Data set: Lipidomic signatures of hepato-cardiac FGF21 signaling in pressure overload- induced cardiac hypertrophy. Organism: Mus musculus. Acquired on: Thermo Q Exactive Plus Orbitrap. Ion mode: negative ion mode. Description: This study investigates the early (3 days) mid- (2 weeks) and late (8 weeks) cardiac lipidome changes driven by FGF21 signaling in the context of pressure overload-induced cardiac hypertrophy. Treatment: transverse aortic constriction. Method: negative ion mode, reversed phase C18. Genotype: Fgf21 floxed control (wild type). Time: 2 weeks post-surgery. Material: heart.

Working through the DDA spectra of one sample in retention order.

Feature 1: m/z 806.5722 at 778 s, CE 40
m/z 78.9575|1000, 168.0422|182 (C4H11NO4P-), 255.2331|429 (C16H31O2-), 283.2653|187, 285.2583|143 (C21H33-), 297.2800|455 (C19H37O2-), 329.2492|673 (C22H33O2-), 343.2648|123 (C23H35O2-), 746.6343|569, 806.5681|277 (precursor)
ID: Lipid: PE 19:0_22:5 (C46H82NO8P, [M-H]-). Chain lengths come from the fragments; sn-positions and double-bond positions are open.

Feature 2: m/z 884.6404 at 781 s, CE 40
m/z 78.9574|412, 173.1673|81, 279.2331|1000 (C18H31O2-), 307.2652|115, 337.3130|778, 469.2983|89, 544.3832|97, 574.2022|120, 698.5634|94, 824.6158|779 (C47H87NO8P-)
ID: Lipid PC 40:3 (C48H90NO8P, [M+HCOO]-); chains and positions are not fixed. Confidence 0.97.

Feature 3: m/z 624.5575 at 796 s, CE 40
m/z 223.2071|38, 237.2224|74 (C16H29O-), 279.2705|43, 293.2859|38, 296.2957|30, 322.3123|182, 336.3289|85, 530.5300|37, 578.5527|1000 (C37H72NO3-)
ID: Ion formula C38H74NO5-; adduct and structure open. Confidence 1.00.

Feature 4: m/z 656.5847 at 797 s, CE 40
m/z 267.2333|138 (C17H31O2-), 309.1698|61, 311.2964|119, 322.2477|56, 336.3299|84, 352.3232|118, 353.1926|54, 353.2341|57, 354.3397|120, 610.5790|1000 (C38H76NO4-)
ID: Ion formula C39H78NO6-; adduct and structure open. Confidence 1.00.

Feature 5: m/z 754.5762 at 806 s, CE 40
m/z 78.9577|168, 228.2773|39, 253.2188|41, 279.2332|55 (C18H31O2-), 281.2483|540 (C18H33O2-), 309.2802|1000 (C20H37O2-), 335.2928|43, 433.3662|45, 462.2983|54 (C23H45NO6P-), 754.5754|374 (precursor)
ID: Ion C43H81NO7P-, likely [M-H]- of C43H82NO7P; structure open. Confidence 0.96.

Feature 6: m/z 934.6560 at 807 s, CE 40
m/z 78.9574|695, 100.9385|154, 120.1573|159, 283.2443|162, 327.2338|1000, 339.3280|587, 348.9863|156, 462.1475|161, 874.6336|870 (C51H89NO8P-)
ID: PC 22:0_22:6, C52H92NO8P, [M+HCOO]-; phosphatidylcholine by its class-specific fragments. Chain lengths come from the fragments; sn-positions and double-bond positions are open.

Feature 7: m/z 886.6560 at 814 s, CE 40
m/z 78.9575|379, 89.0119|70, 98.9475|110, 251.2121|75, 281.2483|854 (C18H33O2-), 309.2796|900 (C20H37O2-), 337.3121|533, 343.9884|76, 624.3899|83, 826.6340|1000 (C47H89NO8P-)
ID: Level 3: PC 40:2 | C48H92NO8P | [M+HCOO]-.

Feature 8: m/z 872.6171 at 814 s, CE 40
m/z 78.9575|583, 154.9327|117, 283.2438|233, 327.2336|1000 (C22H31O2-), 365.3431|986 (C24H45O2-), 531.8834|139, 562.3904|219 (C36H52NO4-), 564.3938|124 (C33H57O5P-•), 638.0411|183, 872.6188|467 (precursor)
ID: Ion C51H87NO8P-, likely [M-H]- of C51H88NO8P; structure open. Likely class: Glycerophospholipids. Confidence 0.96.

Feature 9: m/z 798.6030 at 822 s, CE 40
m/z 78.9575|482, 115.9198|42, 140.0107|56, 168.0430|46 (C4H11NO4P-), 196.0371|46 (C5H11NO5P-), 281.2485|1000 (C18H33O2-), 309.2798|402 (C20H37O2-), 337.3123|516, 798.6022|340 (precursor)
ID: Fragments are those of a phosphatidylethanolamine. Mass fits PE 40:2, C45H86NO8P, as [M-H]-. Sum composition; the individual chains are not resolved.

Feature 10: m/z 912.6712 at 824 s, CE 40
m/z 78.9575|196, 189.2260|102, 279.2328|1000 (C18H31O2-), 281.2475|115 (C18H33O2-), 363.3258|149 (C24H43O2-), 365.3433|563, 599.5983|113 (C38H79O4-), 704.8719|114, 791.0898|97, 852.6530|749
ID: phosphatidylcholine; PC 18:2_24:1; C50H94NO8P; [M+HCOO]-.

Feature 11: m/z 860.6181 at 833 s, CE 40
m/z 61.9867|195, 78.9575|1000, 283.2404|171, 283.2675|149, 309.2815|579, 327.2332|960 (C22H31O2-), 353.3429|831 (C23H45O2-), 550.3864|165 (C28H57NO7P-), 800.6245|491, 860.6218|455 (precursor)
ID: phosphatidylethanolamine; PE 22:6_23:0; C50H88NO8P; [M-H]-. Chain lengths come from the fragments; sn-positions and double-bond positions are open.

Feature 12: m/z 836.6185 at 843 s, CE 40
m/z 69.9047|75, 78.9575|303, 140.0111|95 (C2H7NO4P-), 237.2550|64, 303.2330|1000 (C20H31O2-), 353.3439|650, 550.3905|116, 634.2693|69, 728.1746|71, 836.6177|329 (precursor)
ID: [M-H]- of PE 20:4_23:0, C48H88NO8P (rule-based lipid annotation). Chain lengths come from the fragments; sn-positions and double-bond positions are open.
